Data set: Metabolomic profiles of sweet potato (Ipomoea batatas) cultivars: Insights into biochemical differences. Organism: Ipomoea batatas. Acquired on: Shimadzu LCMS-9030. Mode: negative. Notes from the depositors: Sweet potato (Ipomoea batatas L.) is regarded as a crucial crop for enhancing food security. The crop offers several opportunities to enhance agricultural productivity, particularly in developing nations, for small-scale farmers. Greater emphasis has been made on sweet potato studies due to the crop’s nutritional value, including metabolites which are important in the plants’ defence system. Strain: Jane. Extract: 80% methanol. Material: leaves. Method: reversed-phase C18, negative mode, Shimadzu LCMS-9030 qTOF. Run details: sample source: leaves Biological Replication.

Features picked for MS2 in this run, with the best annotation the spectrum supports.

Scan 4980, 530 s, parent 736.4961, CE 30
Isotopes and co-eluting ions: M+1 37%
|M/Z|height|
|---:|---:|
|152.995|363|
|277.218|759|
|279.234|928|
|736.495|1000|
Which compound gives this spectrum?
Ion C41H71NO8P-, likely [M-H]- of C41H72NO8P; structure open.
Fragment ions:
- m/z 152.995 C3H6O5P-
- m/z 277.218 C18H29O2-
- m/z 279.234 C18H31O2-
- m/z 736.495 precursor

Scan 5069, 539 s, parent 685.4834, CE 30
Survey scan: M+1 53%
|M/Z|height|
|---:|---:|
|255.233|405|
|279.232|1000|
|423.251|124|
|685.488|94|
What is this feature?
Ion C38H70O8P-, likely [M-H]- of C38H71O8P; structure open. Likely class: Glycerophospholipids.
Fragment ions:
- m/z 255.233 C16H31O2-
- m/z 279.232 C18H31O2-
- m/z 423.251 C20H40O7P-
- m/z 685.488 precursor
Structure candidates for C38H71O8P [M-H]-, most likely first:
- CCCCCC=CCC=CCCCCCCCC(=O)OCC(COP(=O)(O)OC)OC(=O)CCCCCCCCCCCCCCC (in silico): 0.13
- CCCCCCC=CCCCCCCCC(=O)OCC(COP(=O)(O)OC)OC(=O)CCCCCCCC=CCCCCCCCC: 0.11
- CCCCCCCC=CCCCCCCCC(=O)OCC(COP(=O)(O)OC)OC(=O)CCCCCCCC=CCCCCCCC: 0.04
- something else: 0.72

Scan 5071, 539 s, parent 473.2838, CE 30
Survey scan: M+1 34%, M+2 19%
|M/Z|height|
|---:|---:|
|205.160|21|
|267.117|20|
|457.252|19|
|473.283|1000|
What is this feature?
Ion formula C28H42O4P-; adduct and structure open.
Fragment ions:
- m/z 205.160 C14H21O-
- m/z 457.252 C27H38O4P-
- m/z 473.283 precursor

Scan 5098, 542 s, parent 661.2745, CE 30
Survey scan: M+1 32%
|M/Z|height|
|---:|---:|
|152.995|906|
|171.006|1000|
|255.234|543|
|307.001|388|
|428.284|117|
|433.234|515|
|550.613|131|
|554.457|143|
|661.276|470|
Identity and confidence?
Not annotated.

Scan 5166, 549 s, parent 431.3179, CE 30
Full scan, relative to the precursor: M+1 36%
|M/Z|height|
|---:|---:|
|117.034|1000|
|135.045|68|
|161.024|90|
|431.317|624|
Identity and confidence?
Ion C27H43O4-, likely [M-H]- of C27H44O4; structure open.
Fragment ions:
- m/z 117.034 C8H5O-
- m/z 135.045 C8H7O2-
- m/z 161.024 C9H5O3-
- m/z 431.317 precursor

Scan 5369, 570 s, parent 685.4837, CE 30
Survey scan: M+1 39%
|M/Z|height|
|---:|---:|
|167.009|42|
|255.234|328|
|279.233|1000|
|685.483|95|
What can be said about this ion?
[M-H]- of C38H71O8P: CCCCCC=CCC=CCCCCCCCC(=O)OC(COC(=O)CCCCCCCCCCCCCCC)COP(=O)(O)OC, or an isomer much like it.
Fragment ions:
- m/z 279.233 C18H31O2-
- m/z 685.483 precursor
Structure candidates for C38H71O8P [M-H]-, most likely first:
- CCCCCC=CCC=CCCCCCCCC(=O)OC(COC(=O)CCCCCCCCCCCCCCC)COP(=O)(O)OC: 0.16
- CCCCCCCC=CCCCCCCCC(=O)OCC(COP(=O)(O)OC)OC(=O)CCCCCCCC=CCCCCCCC: 0.05
- CCCCCCC=CCC=CCCCCCCCC(=O)OC(COC(=O)CCCCCCCCCCCCCC)COP(=O)(O)OC: 0.04
- CCCCCC=CCC=CCCCCCCCC(=O)OCC(COP(=O)(O)OC)OC(=O)CCCCCCCCCCCCCCC (in silico): 0.03
- something else: 0.72

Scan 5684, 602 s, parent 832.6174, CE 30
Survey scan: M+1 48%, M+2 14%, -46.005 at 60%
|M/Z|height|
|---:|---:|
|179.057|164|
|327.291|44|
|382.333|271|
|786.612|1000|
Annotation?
Ion formula C45H86NO12-; adduct and structure open. Likely class: Fatty Acyls.
Fragment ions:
- m/z 327.291 C20H39O3-
- m/z 382.333 C23H44NO3-
- m/z 786.612 C44H84NO10-

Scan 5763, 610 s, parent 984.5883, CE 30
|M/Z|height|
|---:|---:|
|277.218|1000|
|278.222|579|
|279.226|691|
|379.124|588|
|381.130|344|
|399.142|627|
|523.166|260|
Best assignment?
Unassigned.

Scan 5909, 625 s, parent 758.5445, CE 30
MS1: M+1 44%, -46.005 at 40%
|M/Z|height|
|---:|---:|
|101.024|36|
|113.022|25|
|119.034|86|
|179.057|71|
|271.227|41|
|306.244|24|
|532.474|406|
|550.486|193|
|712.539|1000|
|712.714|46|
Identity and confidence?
Ion formula C41H76NO11-; adduct and structure open. Likely class: Sphingolipids.
Fragment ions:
- m/z 119.034 C4H7O4-
- m/z 179.057 C6H11O6-
- m/z 271.227 C16H31O3-
- m/z 532.474 C34H62NO3-
- m/z 550.486 C34H64NO4-
- m/z 712.539 C40H74NO9-

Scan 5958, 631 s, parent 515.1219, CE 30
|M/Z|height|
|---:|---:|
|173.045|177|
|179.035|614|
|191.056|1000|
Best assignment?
[M-H]- of C25H24O12: Isochlorogenic acid A, O=C(C=Cc1ccc(O)c(O)c1)OC1CC(O)(C(=O)O)CC(OC(=O)C=Cc2ccc(O)c(O)c2)C1O, or an isomer much like it.
Fragment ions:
- m/z 173.045 C7H9O5-
- m/z 179.035 C9H7O4-
- m/z 191.056 C7H11O6-
Structure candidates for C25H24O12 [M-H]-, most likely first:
- 3,4-di-O-caffeoylquinic acid, O=C(C=Cc1ccc(O)c(O)c1)OC1CC(O)(C(=O)O)CC(O)C1OC(=O)C=Cc1ccc(O)c(O)c1: 0.30
- Isochlorogenic acid A, O=C(C=Cc1ccc(O)c(O)c1)OC1CC(O)(C(=O)O)CC(OC(=O)C=Cc2ccc(O)c(O)c2)C1O: 0.05
- something else: 0.65

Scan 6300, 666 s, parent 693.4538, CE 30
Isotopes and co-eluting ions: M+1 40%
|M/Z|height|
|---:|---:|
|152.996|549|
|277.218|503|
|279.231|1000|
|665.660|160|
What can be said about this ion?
Ion C39H66O8P-, likely [M-H]- of C39H67O8P; structure open. Likely class: Glycerophospholipids.
Fragment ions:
- m/z 152.996 C3H6O5P-
- m/z 279.231 C18H31O2-
